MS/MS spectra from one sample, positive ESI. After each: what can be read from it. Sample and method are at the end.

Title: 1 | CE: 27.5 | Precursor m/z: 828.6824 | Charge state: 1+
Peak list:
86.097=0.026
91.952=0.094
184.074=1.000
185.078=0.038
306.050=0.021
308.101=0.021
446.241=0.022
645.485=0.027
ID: Level 3: PC O-40:2 | C48H94NO7P | [M+H]+. Retention 16.6 min.
Assigned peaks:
  184.074 C5H15NO4P+

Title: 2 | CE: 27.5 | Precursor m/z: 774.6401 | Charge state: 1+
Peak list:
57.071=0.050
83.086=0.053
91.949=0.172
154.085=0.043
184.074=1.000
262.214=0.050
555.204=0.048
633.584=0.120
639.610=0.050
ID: Lipid: PC O-36:1 (C44H88NO7P, [M+H]+). Retention 15.3 min.
Assigned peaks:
  57.071 C4H9+
  83.086 C6H11+
  184.074 C5H15NO4P+
  633.584 C41H77O4+ (C3H12NO3P lost)

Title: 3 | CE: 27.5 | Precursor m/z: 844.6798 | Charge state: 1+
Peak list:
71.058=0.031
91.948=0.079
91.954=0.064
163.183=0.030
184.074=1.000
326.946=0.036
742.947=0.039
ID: Lipid: PC 40:1 (C48H94NO8P, [M+H]+). Retention 16.5 min.
Assigned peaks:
  184.074 C5H15NO4P+

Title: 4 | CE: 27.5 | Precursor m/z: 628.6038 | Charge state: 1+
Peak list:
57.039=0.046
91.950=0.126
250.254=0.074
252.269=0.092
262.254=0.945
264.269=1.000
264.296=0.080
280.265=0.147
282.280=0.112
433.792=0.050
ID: [M+H-H2O]+ of Cer 42:3;O2, C42H79NO3 (rule-based lipid annotation). Retention 15.3 min.
Assigned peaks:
  250.254 C17H32N+
  252.269 C17H34N+
  262.254 C18H32N+
  264.269 C18H34N+
  280.265 C18H34NO+
  282.280 C18H36NO+

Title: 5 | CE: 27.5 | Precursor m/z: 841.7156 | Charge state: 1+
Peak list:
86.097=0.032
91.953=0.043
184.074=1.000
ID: sphingomyelin; SM 44:2;O2; C49H97N2O6P; [M+H]+. Retention 16.5 min.
Assigned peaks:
  184.074 C5H15NO4P+

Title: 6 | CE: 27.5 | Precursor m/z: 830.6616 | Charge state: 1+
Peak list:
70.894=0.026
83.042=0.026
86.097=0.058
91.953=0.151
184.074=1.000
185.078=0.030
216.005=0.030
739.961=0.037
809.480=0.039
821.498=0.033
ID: PC 39:1, C47H92NO8P, [M+H]+; phosphatidylcholine by its class-specific fragments. Retention 16.0 min.
Assigned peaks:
  86.097 C5H12N+
  184.074 C5H15NO4P+

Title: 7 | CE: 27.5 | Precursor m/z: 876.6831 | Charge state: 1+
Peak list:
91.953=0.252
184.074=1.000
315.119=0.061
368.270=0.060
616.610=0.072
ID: Lipid: PC O-44:6 (C52H94NO7P, [M+H]+). Retention 15.5 min.
Assigned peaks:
  184.074 C5H15NO4P+

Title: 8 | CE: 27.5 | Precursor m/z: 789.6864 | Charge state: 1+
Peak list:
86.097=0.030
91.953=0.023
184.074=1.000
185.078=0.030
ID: SM 40:0;O2, C45H93N2O6P, [M+H]+; sphingomyelin by its class-specific fragments. Retention 15.8 min.
Assigned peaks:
  184.074 C5H15NO4P+

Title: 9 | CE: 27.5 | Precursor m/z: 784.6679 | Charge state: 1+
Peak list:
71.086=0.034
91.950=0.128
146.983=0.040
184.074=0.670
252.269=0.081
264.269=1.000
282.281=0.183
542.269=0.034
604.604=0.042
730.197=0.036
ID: [M+H]+ of HexCer 18:1;O2/22:0, C46H89NO8 (rule-based lipid annotation). Retention 15.5 min.
Assigned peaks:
  252.269 C17H34N+
  264.269 C18H34N+
  282.281 C18H36NO+
  604.604 C40H78NO2+ (C6H12O6 lost)

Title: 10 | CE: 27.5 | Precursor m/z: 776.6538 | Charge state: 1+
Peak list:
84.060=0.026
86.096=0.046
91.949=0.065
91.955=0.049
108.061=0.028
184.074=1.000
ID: Lipid: PC O-36:0 (C44H90NO7P, [M+H]+). Retention 16.2 min.
Assigned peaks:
  86.096 C5H12N+
  184.074 C5H15NO4P+

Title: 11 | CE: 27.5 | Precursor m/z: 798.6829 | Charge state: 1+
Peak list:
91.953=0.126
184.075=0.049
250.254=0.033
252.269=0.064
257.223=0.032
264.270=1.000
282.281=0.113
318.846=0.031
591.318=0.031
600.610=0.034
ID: [M+H]+ of HexCer 18:1;O2/23:0, C47H91NO8 (rule-based lipid annotation). Double-bond positions are not determined. Retention 16.3 min.
Assigned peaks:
  252.269 C17H34N+
  264.270 C18H34N+
  282.281 C18H36NO+

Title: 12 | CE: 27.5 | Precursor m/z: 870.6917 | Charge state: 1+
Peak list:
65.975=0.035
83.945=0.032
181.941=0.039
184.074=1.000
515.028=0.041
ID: PC 42:2, C50H96NO8P, [M+H]+; phosphatidylcholine by its class-specific fragments. Retention 16.5 min.
Assigned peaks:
  184.074 C5H15NO4P+

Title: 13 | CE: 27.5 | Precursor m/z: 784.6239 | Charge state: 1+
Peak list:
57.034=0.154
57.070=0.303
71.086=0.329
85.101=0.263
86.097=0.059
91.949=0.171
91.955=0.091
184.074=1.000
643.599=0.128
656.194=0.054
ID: Precursor ion composition C45H87NO7P+; no structure assigned. Retention 15.8 min.
Assigned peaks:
  57.034 C3H5O+
  57.070 C4H9+
  71.086 C5H11+
  85.101 C6H13+
  86.097 C5H12N+
  184.074 C5H15NO4P+

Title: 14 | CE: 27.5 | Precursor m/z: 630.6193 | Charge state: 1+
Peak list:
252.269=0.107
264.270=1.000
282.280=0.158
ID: ceramide; Cer 18:1;O2/24:1; C42H81NO3; [M+H-H2O]+. Retention 16.5 min.
Assigned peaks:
  252.269 C17H34N+
  264.270 C18H34N+
  282.280 C18H36NO+

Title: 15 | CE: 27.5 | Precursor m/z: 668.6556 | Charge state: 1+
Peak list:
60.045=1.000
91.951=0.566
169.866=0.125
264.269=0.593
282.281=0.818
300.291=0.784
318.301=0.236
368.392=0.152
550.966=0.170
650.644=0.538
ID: Likely formula C42H85NO4 ([M+H]+, ion C42H86NO4+). Retention 16.3 min.
Assigned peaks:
  60.045 C2H6NO+
  264.269 C18H34N+
  282.281 C18H36NO+
  300.291 C18H38NO2+
  318.301 C18H40NO3+
  368.392 C24H50NO+
  650.644 C42H84NO3+ (H2O lost)

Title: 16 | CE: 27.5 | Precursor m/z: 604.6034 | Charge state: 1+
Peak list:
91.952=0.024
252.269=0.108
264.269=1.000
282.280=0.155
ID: ceramide; Cer 18:1;O2/22:0; C40H79NO3; [M+H-H2O]+. Retention 15.5 min.
Assigned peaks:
  252.269 C17H34N+
  264.269 C18H34N+
  282.280 C18H36NO+

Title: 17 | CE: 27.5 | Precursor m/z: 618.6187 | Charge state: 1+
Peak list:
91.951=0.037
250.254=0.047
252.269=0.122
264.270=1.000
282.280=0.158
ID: Head-group and chain ions give ceramide: Cer 18:1;O2/23:0, C41H81NO3, [M+H-H2O]+. Double-bond positions are not determined. Retention 16.3 min.
Assigned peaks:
  250.254 C17H32N+
  252.269 C17H34N+
  264.270 C18H34N+
  282.280 C18H36NO+

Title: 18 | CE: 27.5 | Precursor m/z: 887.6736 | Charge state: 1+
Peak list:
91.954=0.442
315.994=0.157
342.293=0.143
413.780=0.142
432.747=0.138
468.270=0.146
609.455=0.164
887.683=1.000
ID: Unassigned. Retention 15.2 min.

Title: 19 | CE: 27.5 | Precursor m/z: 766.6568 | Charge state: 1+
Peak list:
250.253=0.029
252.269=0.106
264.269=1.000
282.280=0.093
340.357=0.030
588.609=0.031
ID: Likely formula C46H89NO8 ([M+H-H2O]+, ion C46H88NO7+). Likely class: Sphingolipids. Retention 15.5 min.
Assigned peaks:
  252.269 C17H34N+
  264.269 C18H34N+
  282.280 C18H36NO+

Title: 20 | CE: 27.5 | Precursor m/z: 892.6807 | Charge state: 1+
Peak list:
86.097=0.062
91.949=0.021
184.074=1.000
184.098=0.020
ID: [M+H]+ of PC 44:5, C52H94NO8P (rule-based lipid annotation). Retention 15.3 min.
Assigned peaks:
  86.097 C5H12N+
  184.074 C5H15NO4P+

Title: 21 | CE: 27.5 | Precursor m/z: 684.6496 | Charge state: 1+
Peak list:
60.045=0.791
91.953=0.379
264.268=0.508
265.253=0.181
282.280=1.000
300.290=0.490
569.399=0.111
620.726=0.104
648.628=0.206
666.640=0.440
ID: Likely formula C42H85NO5 ([M+H]+, ion C42H86NO5+). Likely class: Sphingolipids. Retention 15.9 min.
Assigned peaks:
  60.045 C2H6NO+
  264.268 C18H34N+
  265.253 C18H33O+
  282.280 C18H36NO+
  300.290 C18H38NO2+
  648.628 C42H82NO3+ (2 H2O lost)
  666.640 C42H84NO4+ (H2O lost)

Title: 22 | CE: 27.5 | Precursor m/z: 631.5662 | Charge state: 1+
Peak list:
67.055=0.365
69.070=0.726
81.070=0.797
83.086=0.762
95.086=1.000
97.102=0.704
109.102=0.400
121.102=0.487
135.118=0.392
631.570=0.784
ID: Ion formula probably C41H75O4+. Retention 16.3 min.
Assigned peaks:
  67.055 C5H7+
  69.070 C5H9+
  81.070 C6H9+
  83.086 C6H11+
  95.086 C7H11+
  97.102 C7H13+
  109.102 C8H13+
  121.102 C9H13+
  135.118 C10H15+
  631.570 precursor

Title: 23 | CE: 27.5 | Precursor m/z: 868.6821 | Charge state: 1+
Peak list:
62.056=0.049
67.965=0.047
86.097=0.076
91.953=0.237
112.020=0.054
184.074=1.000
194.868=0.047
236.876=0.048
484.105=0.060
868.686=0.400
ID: Fragments are those of a phosphatidylcholine. Mass fits PC 42:3, C50H94NO8P, as [M+H]+. Retention 15.9 min.
Assigned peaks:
  86.097 C5H12N+
  184.074 C5H15NO4P+
  868.686 precursor

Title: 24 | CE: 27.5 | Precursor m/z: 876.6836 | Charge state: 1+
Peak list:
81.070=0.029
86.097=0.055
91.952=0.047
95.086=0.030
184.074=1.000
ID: [M+H]+ of PC O-44:6, C52H94NO7P (rule-based lipid annotation). Retention 16.1 min.
Assigned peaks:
  86.097 C5H12N+
  184.074 C5H15NO4P+

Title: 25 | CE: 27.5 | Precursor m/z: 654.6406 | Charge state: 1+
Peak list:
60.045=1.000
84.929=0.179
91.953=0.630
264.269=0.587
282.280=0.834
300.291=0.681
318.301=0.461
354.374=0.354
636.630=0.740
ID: Likely formula C41H83NO4 ([M+H]+, ion C41H84NO4+). Likely class: Sphingolipids. Retention 15.5 min.
Assigned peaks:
  60.045 C2H6NO+
  264.269 C18H34N+
  282.280 C18H36NO+
  300.291 C18H38NO2+
  318.301 C18H40NO3+
  354.374 C23H48NO+
  636.630 C41H82NO3+ (H2O lost)

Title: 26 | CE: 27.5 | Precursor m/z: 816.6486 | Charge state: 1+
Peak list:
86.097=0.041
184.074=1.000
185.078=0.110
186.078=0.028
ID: Likely formula C46H90NO8P ([M+H]+, ion C46H91NO8P+). Retention 15.5 min.
Assigned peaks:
  86.097 C5H12N+
  184.074 C5H15NO4P+

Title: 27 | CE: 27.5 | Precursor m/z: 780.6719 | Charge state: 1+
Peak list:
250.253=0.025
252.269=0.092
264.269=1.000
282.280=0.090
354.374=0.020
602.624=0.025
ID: Likely formula C47H91NO8 ([M+H-H2O]+, ion C47H90NO7+). Retention 16.3 min.
Assigned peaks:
  252.269 C17H34N+
  264.269 C18H34N+
  282.280 C18H36NO+

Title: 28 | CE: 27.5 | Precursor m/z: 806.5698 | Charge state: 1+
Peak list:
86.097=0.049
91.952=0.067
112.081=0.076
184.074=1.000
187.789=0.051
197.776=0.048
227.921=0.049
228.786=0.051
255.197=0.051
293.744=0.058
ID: [M+H]+ of PC 38:6, C46H80NO8P (rule-based lipid annotation). Retention 16.3 min.
Assigned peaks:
  86.097 C5H12N+
  184.074 C5H15NO4P+
  255.197 C15H27O3+

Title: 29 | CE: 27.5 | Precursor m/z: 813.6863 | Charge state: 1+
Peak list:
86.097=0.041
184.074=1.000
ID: Likely formula C47H93N2O6P ([M+H]+, ion C47H94N2O6P+). Retention 15.6 min.
Assigned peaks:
  86.097 C5H12N+
  184.074 C5H15NO4P+

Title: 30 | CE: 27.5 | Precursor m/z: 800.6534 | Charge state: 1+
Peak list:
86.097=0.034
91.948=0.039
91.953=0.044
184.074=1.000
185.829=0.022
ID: Level 3: PC O-38:2 | C46H90NO7P | [M+H]+. Retention 15.9 min.
Assigned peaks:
  184.074 C5H15NO4P+

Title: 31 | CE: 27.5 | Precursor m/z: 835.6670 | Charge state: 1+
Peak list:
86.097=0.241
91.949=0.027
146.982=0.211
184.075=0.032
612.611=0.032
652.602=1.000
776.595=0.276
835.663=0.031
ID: Lipid SM 42:2;O2 (C47H93N2O6P, [M+Na]+); chains and positions are not fixed. Retention 15.6 min.
Assigned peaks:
  86.097 C5H12N+
  146.982 C2H5NaO4P+
  776.595 C44H84NNaO6P+ (C3H9N lost)
  835.663 precursor

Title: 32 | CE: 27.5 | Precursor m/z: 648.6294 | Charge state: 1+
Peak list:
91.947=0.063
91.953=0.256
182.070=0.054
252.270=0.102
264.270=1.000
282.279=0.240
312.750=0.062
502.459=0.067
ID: [M+H]+ of Cer 18:1;O2/24:1, C42H81NO3 (rule-based lipid annotation). Double-bond positions are not determined. Retention 16.5 min.
Assigned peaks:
  252.270 C17H34N+
  264.270 C18H34N+
  282.279 C18H36NO+

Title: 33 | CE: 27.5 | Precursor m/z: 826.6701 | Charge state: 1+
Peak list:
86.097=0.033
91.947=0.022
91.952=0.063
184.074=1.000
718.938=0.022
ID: Lipid: PC O-40:3 (C48H92NO7P, [M+H]+). Retention 15.8 min.
Assigned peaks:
  184.074 C5H15NO4P+

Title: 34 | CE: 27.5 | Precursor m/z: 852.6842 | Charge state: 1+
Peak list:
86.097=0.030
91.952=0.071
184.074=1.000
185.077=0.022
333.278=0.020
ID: Lipid: PC O-42:4 (C50H94NO7P, [M+H]+). Retention 15.5 min.
Assigned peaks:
  184.074 C5H15NO4P+

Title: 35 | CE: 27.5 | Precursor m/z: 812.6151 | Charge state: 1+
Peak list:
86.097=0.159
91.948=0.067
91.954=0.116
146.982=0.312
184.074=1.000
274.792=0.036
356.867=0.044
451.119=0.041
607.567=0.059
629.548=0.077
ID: Likely formula C46H86NO8P ([M+H]+, ion C46H87NO8P+). Retention 15.4 min.
Assigned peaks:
  86.097 C5H12N+
  184.074 C5H15NO4P+
  607.567 C39H75O4+

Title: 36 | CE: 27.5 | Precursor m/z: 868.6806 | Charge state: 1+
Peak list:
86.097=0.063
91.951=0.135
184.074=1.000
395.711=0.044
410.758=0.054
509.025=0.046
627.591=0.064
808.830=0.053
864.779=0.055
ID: Lipid: PC 42:3 (C50H94NO8P, [M+H]+). Only the total of carbons and double bonds is known. Retention 15.3 min.
Assigned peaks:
  86.097 C5H12N+
  184.074 C5H15NO4P+
  627.591 C39H79O5+

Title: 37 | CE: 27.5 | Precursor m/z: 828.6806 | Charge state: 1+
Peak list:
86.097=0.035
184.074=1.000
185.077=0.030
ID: ether phosphatidylcholine; PC O-40:2; C48H94NO7P; [M+H]+. Retention 16.3 min.
Assigned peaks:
  184.074 C5H15NO4P+

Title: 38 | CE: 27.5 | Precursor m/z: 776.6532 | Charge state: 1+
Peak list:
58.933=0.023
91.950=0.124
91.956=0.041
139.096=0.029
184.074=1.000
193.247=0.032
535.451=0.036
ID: Level 3: PC O-36:0 | C44H90NO7P | [M+H]+. Only the total of carbons and double bonds is known. Retention 16.6 min.
Assigned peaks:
  184.074 C5H15NO4P+

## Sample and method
Species: Mus musculus
Instrument: Thermo Q Exactive Orbitrap
Material: blood plasma
Treatment: vehicle
Medium: control diet
Run details: chromatography: Reversed phase; Thermo Acclaim C30 (150 x 2.1mm,3um); diet: ctrl
Dataset: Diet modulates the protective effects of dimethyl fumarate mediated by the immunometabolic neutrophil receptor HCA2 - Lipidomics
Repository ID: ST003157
